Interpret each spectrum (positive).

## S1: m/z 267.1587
**large (> 20 %)** 73.029 [C3H5O2+ (loss of C12H18O2)]	89.060	105.070 [C8H9+ (loss of C7H14O4)]	107.086 [C8H11+ (loss of C7H12O4)]	119.086 [C9H11+ (loss of C6H12O4)]	121.101 [C9H13+ (loss of C6H10O4)]	133.086	133.101	165.091 [C10H13O2+ (loss of C5H10O2)]	175.112 [C12H15O+ (loss of C3H8O3)]	203.143 [C14H19O+ (loss of CH2O2 + H2O)]	221.154 [C14H21O2+ (loss of CH2O2)]	249.149 [C15H21O3+ (loss of H2O)]	267.159 [C15H23O4+ precursor]
ID: Ion formula C15H23O4+; adduct and structure open. (p = 1.00). It comes off at 156 s.

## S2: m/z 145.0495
**large (> 20 %)** 71.049 [C4H7O+ (loss of C2H2O3)]	85.029 [C4H5O2+ (loss of C2H4O2)]	97.028 [C5H5O2+ (loss of CH4O2)]	99.044 [C5H7O2+ (loss of CH2O2)]	121.966	122.019	127.039 [C6H7O3+ (loss of H2O)]	145.050 [C6H9O4+ precursor]
**small (≤ 20 %)** 69.034 [C4H5O+ (loss of C2H4O3)]	81.014	81.034 [C5H5O+ (loss of CH2O2 + H2O)]	84.960	85.040	90.020
ID: Ion formula C6H9O4+; adduct and structure open. (p = 1.00). It comes off at 221 s.

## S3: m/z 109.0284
**large (> 20 %)** 81.034 [C5H5O+ (loss of CO)]	109.028 [C6H5O2+ precursor]
**small (≤ 20 %)** 53.039 [C4H5+ (loss of C2O2)]	67.055	81.070	87.004
ID: Ion formula C6H5O2+; adduct and structure open. (p = 1.00). It comes off at 123 s.
Structure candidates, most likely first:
- 1,4-benzoquinone, O=C1C=CC(=O)C=C1 as [M+H]+, p=27%
- 5-Hydroxymethyl-2-furancarboxaldehyde, O=Cc1ccc(CO)o1 as [M+H-H2O]+, p=10%
- 1,2-Benzoquinone, O=C1C=CC=CC1=O as [M+H]+, p=6%
- none of these, p=57%

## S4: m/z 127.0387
**large (> 20 %)** 81.034 [C5H5O+ (loss of CH2O2)]	109.028 [C6H5O2+ (loss of H2O)]
**small (≤ 20 %)** 127.039 [C6H7O3+ precursor]
ID: Ion formula C6H7O3+; adduct and structure open. (p = 1.00). It comes off at 195 s.

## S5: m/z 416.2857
**large (> 20 %)** 89.060 [C4H9O2+]	99.080 [C6H11O+]	117.055 [C5H9O3+]	133.086	399.260 [C18H39O9+ (loss of NH3)]
**small (≤ 20 %)** 59.050 [C3H7O+]	81.070 [C6H9+]	86.096	87.044 [C4H7O2+]	161.081 [C7H13O4+]	177.112 [C8H17O4+]	283.175 [C12H27O7+ (loss of C6H15NO2)]
ID: C18H42NO9+; most likely C18H38O9 as [M+NH4]+. No structure assigned. (p = 0.95). It comes off at 124 s.

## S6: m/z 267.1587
**large (> 20 %)** 73.029 [C3H5O2+ (loss of C12H18O2)]	89.060	137.060 [C8H9O2+ (loss of C7H14O2)]	249.148 [C15H21O3+ (loss of H2O)]	267.159 [C15H23O4+ precursor]
**small (≤ 20 %)** 79.054 [C6H7+ (loss of C9H16O4)]	81.070 [C6H9+ (loss of C9H14O4)]	107.086 [C8H11+ (loss of C7H12O4)]	111.044 [C6H7O2+ (loss of C9H16O2)]	125.096 [C8H13O+ (loss of C7H10O3)]	133.086	203.143 [C14H19O+ (loss of CH2O2 + H2O)]	213.127 [C15H17O+ (loss of 3 H2O)]	249.185
ID: Ion formula C15H23O4+; adduct and structure open. (p = 1.00). It comes off at 215 s.

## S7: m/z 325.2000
**large (> 20 %)** 99.044 [C5H7O2+]	107.085 [C8H11+]	135.080 [C9H11O+ (loss of C9H18O4)]	149.096 [C10H13O+ (loss of C8H16O4)]	159.117 [C12H15+ (loss of C6H14O5)]	179.107 [C11H15O2+ (loss of C7H14O3)]	187.112	203.143 [C14H19O+ (loss of C4H10O4)]	205.122 [C13H17O2+ (loss of C5H12O3)]	217.159 [C15H21O+ (loss of C3H8O4)]	233.117	251.128 [C14H19O4+ (loss of C4H10O)]	271.169 [C18H23O2+ (loss of 3 H2O)]	289.179 [C18H25O3+ (loss of 2 H2O)]
ID: Ion formula C18H29O5+; adduct and structure open. (p = 1.00). It comes off at 144 s.

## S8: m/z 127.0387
**large (> 20 %)** 81.034 [C5H5O+ (loss of CH2O2)]	109.028 [C6H5O2+ (loss of H2O)]
**small (≤ 20 %)** 127.039 [C6H7O3+ precursor]
ID: Ion formula C6H7O3+; adduct and structure open. (p = 1.00). It comes off at 184 s.

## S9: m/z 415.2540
**large (> 20 %)** 89.060 [C4H9O2+]	133.086
**small (≤ 20 %)** 86.097	87.044 [C4H7O2+]	177.112 [C8H17O4+]
ID: Level 3: C18H38O10 | [M+H]+ | Nonaethylene glycol or isomer | OCCOCCOCCOCCOCCOCCOCCOCCOCCO. Class: Organic oxygen compounds > Organooxygen compounds. It comes off at 146 s.

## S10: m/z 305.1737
**large (> 20 %)** 79.054 [C6H7+]	81.070 [C6H9+]	93.070 [C7H9+]	105.070 [C8H9+]	107.086 [C8H11+ (loss of C10H14O4)]	109.065 [C7H9O+ (loss of C11H16O3)]	121.065 [C8H9O+ (loss of C10H16O3)]	125.060 [C7H9O2+ (loss of C11H16O2)]	147.080 [C10H11O+ (loss of C8H14O3)]	149.060 [C9H9O2+ (loss of C9H16O2)]	161.096 [C11H13O+ (loss of C7H12O3)]	163.112 [C11H15O+ (loss of C7H10O3)]	203.107 [C13H15O2+ (loss of C5H10O2)]	287.164 [C18H23O3+ (loss of H2O)]
ID: Ion formula C18H25O4+; adduct and structure open. (p = 1.00). It comes off at 151 s.

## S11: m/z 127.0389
**large (> 20 %)** 81.034 [C5H5O+ (loss of CH2O2)]	109.028 [C6H5O2+ (loss of H2O)]
**small (≤ 20 %)** 127.039 [C6H7O3+ precursor]
ID: Ion formula C6H7O3+; adduct and structure open. (p = 1.00). It comes off at 152 s.

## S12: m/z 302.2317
**large (> 20 %)** 67.055 [C5H7+]	81.070 [C6H9+]	83.086 [C6H11+]	93.070 [C7H9+]	95.086 [C7H11+]	107.086 [C8H11+ (loss of C8H21NO4)]	109.101 [C8H13+ (loss of C8H19NO4)]	111.080 [C7H11O+ (loss of C9H21NO3)]	119.086 [C9H11+ (loss of C7H21NO4)]	121.101 [C9H13+ (loss of C7H19NO4)]	133.101	155.107 [C9H15O2+ (loss of C7H17NO2)]	173.117 [C9H17O3+ (loss of C7H15NO)]	249.185 [C16H25O2+ (loss of 2 H2O + NH3)]
ID: C16H32NO4+; most likely C16H28O4 as [M+NH4]+. No structure assigned. (p = 0.99). It comes off at 206 s.

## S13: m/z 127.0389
**large (> 20 %)** 81.034 [C5H5O+ (loss of CH2O2)]	109.028 [C6H5O2+ (loss of H2O)]
**small (≤ 20 %)** 127.039 [C6H7O3+ precursor]
ID: Ion formula C6H7O3+; adduct and structure open. (p = 1.00). It comes off at 163 s.

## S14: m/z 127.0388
**large (> 20 %)** 81.034 [C5H5O+ (loss of CH2O2)]	109.028 [C6H5O2+ (loss of H2O)]
**small (≤ 20 %)** 127.039 [C6H7O3+ precursor]
ID: Ion formula C6H7O3+; adduct and structure open. (p = 1.00). It comes off at 206 s.

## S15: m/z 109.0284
**large (> 20 %)** 81.034 [C5H5O+ (loss of CO)]	87.004	109.028 [C6H5O2+ precursor]
**small (≤ 20 %)** 53.039 [C4H5+ (loss of C2O2)]	67.055
ID: Ion formula C6H5O2+; adduct and structure open. (p = 1.00). It comes off at 137 s.
Structure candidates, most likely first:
- 1,4-benzoquinone, O=C1C=CC(=O)C=C1 as [M+H]+, p=27%
- 5-Hydroxymethyl-2-furancarboxaldehyde, O=Cc1ccc(CO)o1 as [M+H-H2O]+, p=10%
- 1,2-Benzoquinone, O=C1C=CC=CC1=O as [M+H]+, p=6%
- none of these, p=57%

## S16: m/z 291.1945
**large (> 20 %)** 81.070 [C6H9+]	83.049	93.070 [C7H9+ (loss of C11H18O3)]	105.070 [C8H9+ (loss of C10H18O3)]	107.049 [C7H7O+ (loss of C11H20O2)]	107.085 [C8H11+ (loss of C10H16O3)]	119.086 [C9H11+ (loss of C9H16O3)]	131.085 [C10H11+ (loss of C8H16O3)]	133.101	135.080 [C9H11O+ (loss of C9H16O2)]	145.101 [C11H13+ (loss of C7H14O3)]	161.096 [C11H13O+ (loss of C7H14O2)]	273.184 [C18H25O2+ (loss of H2O)]	291.195 [C18H27O3+ precursor]
ID: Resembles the [M+H-2H2O]+ spectrum of FA 18:2;O3 (m/z 293.2111); the precursor differs by -H2. That gives C18H27O3+. Treat the relationship as a lead only. It comes off at 177 s.

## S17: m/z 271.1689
**large (> 20 %)** 91.054 [C7H7+ (loss of C11H16O2)]	105.070 [C8H9+ (loss of C10H14O2)]	117.070 [C9H9+ (loss of C9H14O2)]	129.070 [C10H9+ (loss of C8H14O2)]	131.086 [C10H11+ (loss of C8H12O2)]	143.086 [C11H11+ (loss of C7H12O2)]	145.101 [C11H13+ (loss of C7H10O2)]	155.085 [C12H11+ (loss of C6H12O2)]	157.101 [C12H13+ (loss of C6H10O2)]	169.101 [C13H13+ (loss of C5H10O2)]	171.117 [C13H15+ (loss of C5H8O2)]	183.117 [C14H15+ (loss of C4H8O2)]	211.148 [C16H19+ (loss of C2H4O2)]	271.169 [C18H23O2+ precursor]
ID: Ion formula C18H23O2+; adduct and structure open. (p = 1.00). It comes off at 213 s.

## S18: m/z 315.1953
**large (> 20 %)** 81.070 [C6H9+]	93.070 [C7H9+]	95.049 [C6H7O+]	107.086 [C8H11+]	109.065 [C7H9O+]	135.080 [C9H11O+ (loss of C11H16O2)]	149.096 [C10H13O+ (loss of C10H14O2)]	177.091 [C11H13O2+ (loss of C9H14O)]	315.196 [C20H27O3+ precursor]
**small (≤ 20 %)** 79.054 [C6H7+]	105.070 [C8H9+]	119.086 [C9H11+ (loss of C11H16O3)]	131.086 [C10H11+ (loss of C10H16O3)]	259.132 [C16H19O3+ (loss of C4H8)]
ID: Ion formula C20H27O3+; adduct and structure open. (p = 0.99). It comes off at 172 s.

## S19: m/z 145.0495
**large (> 20 %)** 71.049 [C4H7O+ (loss of C2H2O3)]	99.044 [C5H7O2+ (loss of CH2O2)]	127.039 [C6H7O3+ (loss of H2O)]	145.050 [C6H9O4+ precursor]
**small (≤ 20 %)** 57.034 [C3H5O+ (loss of C3H4O3)]	69.034 [C4H5O+ (loss of C2H4O3)]	81.034 [C5H5O+ (loss of CH2O2 + H2O)]	84.960	85.028 [C4H5O2+ (loss of C2H4O2)]	97.028 [C5H5O2+ (loss of CH4O2)]	109.028	121.966	122.019
ID: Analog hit: Monomethyl glutaric acid | COC(=O)CCCC(=O)O | [M+H-H2O]+ | delta +15.9949 | +O. That gives C6H9O4+. The link is tentative. It comes off at 137 s.

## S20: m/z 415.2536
**large (> 20 %)** 89.060 [C4H9O2+]	133.086
**small (≤ 20 %)** 87.044 [C4H7O2+]	177.112 [C8H17O4+]
ID: Formula C18H38O10, ion [M+H]+. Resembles Nonaethylene glycol (OCCOCCOCCOCCOCCOCCOCCOCCOCCO) but not peak for peak; possibly an isomer. Belongs to Organic oxygen compounds / Organooxygen compounds. It comes off at 212 s.

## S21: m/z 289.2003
**large (> 20 %)** 107.085 [C8H11+ (loss of C7H18O5)]	123.117 [C9H15+ (loss of C6H14O5)]	151.112 [C10H15O+ (loss of C5H14O4)]	153.091 [C9H13O2+ (loss of C6H16O3)]	169.122 [C10H17O2+ (loss of C5H12O3)]	179.107
**small (≤ 20 %)** 83.086 [C6H11+]	93.070 [C7H9+ (loss of C8H20O5)]	125.096 [C8H13O+ (loss of C7H16O4)]	139.075 [C8H11O2+ (loss of C7H18O3)]	163.148 [C12H19+ (loss of C3H10O5)]	171.102 [C9H15O3+ (loss of C6H14O2)]	209.154 [C13H21O2+ (loss of C2H8O3)]	215.128 [C11H19O4+ (loss of C4H10O)]
ID: C15H29O5+; most likely C15H28O5 as [M+H]+. No structure assigned. (p = 0.92). It comes off at 127 s.

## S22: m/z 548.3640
**large (> 20 %)** 89.060 [C4H9O2+]	99.080 [C6H11O+]	133.086
**small (≤ 20 %)** 73.029 [C3H5O2+]	81.070 [C6H9+]	87.044 [C4H7O2+]	143.107 [C8H15O2+]	177.112 [C8H17O4+]	187.133 [C10H19O3+]	231.159 [C12H23O4+]	531.338 [C24H51O12+ (loss of NH3)]
ID: C24H54NO12+; most likely C24H50O12 as [M+NH4]+. No structure assigned. Likely class: Organooxygen compounds. (p = 0.99). It comes off at 142 s.

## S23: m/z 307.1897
**large (> 20 %)** 109.101 [C8H13+ (loss of C10H14O4)]
**small (≤ 20 %)** 67.055 [C5H7+]	81.070 [C6H9+]	93.070 [C7H9+]	95.086 [C7H11+]	99.044 [C5H7O2+]	109.065 [C7H9O+ (loss of C11H18O3)]	119.086 [C9H11+ (loss of C9H16O4)]	123.080 [C8H11O+ (loss of C10H16O3)]	137.060 [C8H9O2+ (loss of C10H18O2)]	151.075 [C9H11O2+ (loss of C9H16O2)]	271.169 [C18H23O2+ (loss of 2 H2O)]	289.179 [C18H25O3+ (loss of H2O)]	307.189 [C18H27O4+ precursor]
ID: Ion formula C18H27O4+; adduct and structure open. (p = 1.00). It comes off at 173 s.

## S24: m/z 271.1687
**large (> 20 %)** 79.054 [C6H7+ (loss of C12H16O2)]	91.054 [C7H7+ (loss of C11H16O2)]	93.070 [C7H9+ (loss of C11H14O2)]	95.086 [C7H11+ (loss of C11H12O2)]	105.070 [C8H9+ (loss of C10H14O2)]	117.070 [C9H9+ (loss of C9H14O2)]	129.070 [C10H9+ (loss of C8H14O2)]	131.086 [C10H11+ (loss of C8H12O2)]	143.086 [C11H11+ (loss of C7H12O2)]	157.101 [C12H13+ (loss of C6H10O2)]	169.101 [C13H13+ (loss of C5H10O2)]	171.117 [C13H15+ (loss of C5H8O2)]	211.148 [C16H19+ (loss of C2H4O2)]	271.169 [C18H23O2+ precursor]
ID: Ion formula C18H23O2+; adduct and structure open. (p = 1.00). It comes off at 196 s.

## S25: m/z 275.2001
**large (> 20 %)** 105.070 [C8H9+ (loss of C10H18O2)]	119.086 [C9H11+ (loss of C9H16O2)]	133.065 [C9H9O+ (loss of C9H18O)]	133.101	145.101 [C11H13+ (loss of C7H14O2)]	147.117 [C11H15+ (loss of C7H12O2)]	205.122 [C13H17O2+ (loss of C5H10)]	275.200 [C18H27O2+ precursor]
**small (≤ 20 %)** 81.070 [C6H9+ (loss of C12H18O2)]	91.054 [C7H7+ (loss of C11H20O2)]	93.070 [C7H9+ (loss of C11H18O2)]	107.086 [C8H11+ (loss of C10H16O2)]	131.086 [C10H11+ (loss of C8H16O2)]	215.143 [C15H19O+ (loss of C3H8O)]
ID: Ion formula C18H27O2+; adduct and structure open. Likely class: Fatty Acyls. (p = 1.00). It comes off at 219 s.

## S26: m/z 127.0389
**large (> 20 %)** 81.034 [C5H5O+ (loss of CH2O2)]	109.028 [C6H5O2+ (loss of H2O)]
**small (≤ 20 %)** 127.039 [C6H7O3+ precursor]
ID: Ion formula C6H7O3+; adduct and structure open. (p = 1.00). It comes off at 216 s.

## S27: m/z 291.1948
**large (> 20 %)** 79.054 [C6H7+]	81.070 [C6H9+]	91.054 [C7H7+]	93.070 [C7H9+ (loss of C11H18O3)]	105.070 [C8H9+ (loss of C10H18O3)]	107.085 [C8H11+ (loss of C10H16O3)]	117.070 [C9H9+ (loss of C9H18O3)]	119.086 [C9H11+ (loss of C9H16O3)]	131.086 [C10H11+ (loss of C8H16O3)]	135.080 [C9H11O+ (loss of C9H16O2)]	145.101 [C11H13+ (loss of C7H14O3)]	147.080 [C10H11O+ (loss of C8H16O2)]	273.185 [C18H25O2+ (loss of H2O)]	291.195 [C18H27O3+ precursor]
ID: Ion formula C18H27O3+; adduct and structure open. (p = 1.00). It comes off at 211 s.

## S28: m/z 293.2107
**large (> 20 %)** 79.054 [C6H7+]	81.070 [C6H9+]	95.086 [C7H11+ (loss of C11H18O3)]	105.070 [C8H9+ (loss of C10H20O3)]	107.086 [C8H11+ (loss of C10H18O3)]	133.101	149.096 [C10H13O+ (loss of C8H16O2)]	275.200 [C18H27O2+ (loss of H2O)]
**small (≤ 20 %)** 67.055 [C5H7+]	93.070 [C7H9+]	97.101 [C7H13+ (loss of C11H16O3)]	119.086 [C9H11+ (loss of C9H18O3)]	125.096 [C8H13O+ (loss of C10H16O2)]	147.117 [C11H15+ (loss of C7H14O3)]
ID: Ion formula C18H29O3+; adduct and structure open. (p = 0.99). It comes off at 217 s.

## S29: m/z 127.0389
**large (> 20 %)** 81.034 [C5H5O+ (loss of CH2O2)]	109.028 [C6H5O2+ (loss of H2O)]
**small (≤ 20 %)** 127.039 [C6H7O3+ precursor]
ID: Ion formula C6H7O3+; adduct and structure open. (p = 1.00). It comes off at 174 s.

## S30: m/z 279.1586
**large (> 20 %)** 91.054 [C7H7+ (loss of C9H16O4)]	93.070 [C7H9+ (loss of C9H14O4)]	117.070 [C9H9+ (loss of C7H14O4)]	131.086 [C10H11+ (loss of C6H12O4)]	145.101 [C11H13+ (loss of C5H10O4)]	177.091 [C11H13O2+ (loss of C5H10O2)]
**small (≤ 20 %)** 67.055 [C5H7+]	69.034 [C4H5O+]	105.070 [C8H9+ (loss of C8H14O4)]	121.065 [C8H9O+ (loss of C8H14O3)]	155.086	159.080 [C11H11O+ (loss of C5H12O3)]	173.096 [C12H13O+ (loss of C4H10O3)]	261.148 [C16H21O3+ (loss of H2O)]
ID: Ion formula C16H23O4+; adduct and structure open. (p = 1.00). It comes off at 173 s.

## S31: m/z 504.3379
**large (> 20 %)** 87.044 [C4H7O2+]	89.060 [C4H9O2+]	117.055 [C5H9O3+]	133.086
**small (≤ 20 %)** 59.050 [C3H7O+]	70.065	73.029 [C3H5O2+]	86.096	99.044 [C5H7O2+]	99.080 [C6H11O+]	127.075 [C7H11O2+]	131.070 [C6H11O3+]	177.112 [C8H17O4+]	487.314
ID: C22H50NO11+; most likely C22H46O11 as [M+NH4]+. No structure assigned. (p = 0.96). It comes off at 133 s.
Structure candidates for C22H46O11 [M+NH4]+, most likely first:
- CCC(CO)(CO)COCCOCCOCCOCCOCCOCCOCCOCCO (in silico), p=9%
- CCC(O)COCCOCCOCCOCCOCCOCCOCCOCCOCCO, p=3%
- none of these, p=88%

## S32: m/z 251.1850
**large (> 20 %)** 89.060 [C4H9O2+ (loss of C8H18O3)]	133.086
**small (≤ 20 %)** 55.055 [C4H7+ (loss of C8H20O5)]	57.070 [C4H9+ (loss of C8H18O5)]	83.086 [C6H11+ (loss of C6H16O5)]	101.096 [C6H13O+ (loss of C6H14O4)]	145.122 [C8H17O2+ (loss of C4H10O3)]	195.123 [C8H19O5+ (loss of C4H8)]	251.185 [C12H27O5+ precursor]
ID: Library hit: Tetraethyleneglycol monobutyl ether; C12H26O5; [M+H]+; CCCCOCCOCCOCCOCCO. It comes off at 149 s.

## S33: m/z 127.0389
**large (> 20 %)** 81.034 [C5H5O+ (loss of CH2O2)]	109.028 [C6H5O2+ (loss of H2O)]
**small (≤ 20 %)** 127.039 [C6H7O3+ precursor]
ID: Ion formula C6H7O3+; adduct and structure open. (p = 1.00). It comes off at 131 s.

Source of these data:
Source given for the study: environmental samples
Acquired on: Q Exactive
Preparation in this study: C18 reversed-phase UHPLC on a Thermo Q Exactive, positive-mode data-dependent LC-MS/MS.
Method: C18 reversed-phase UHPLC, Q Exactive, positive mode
Dataset: EMP 500 Metabolomics
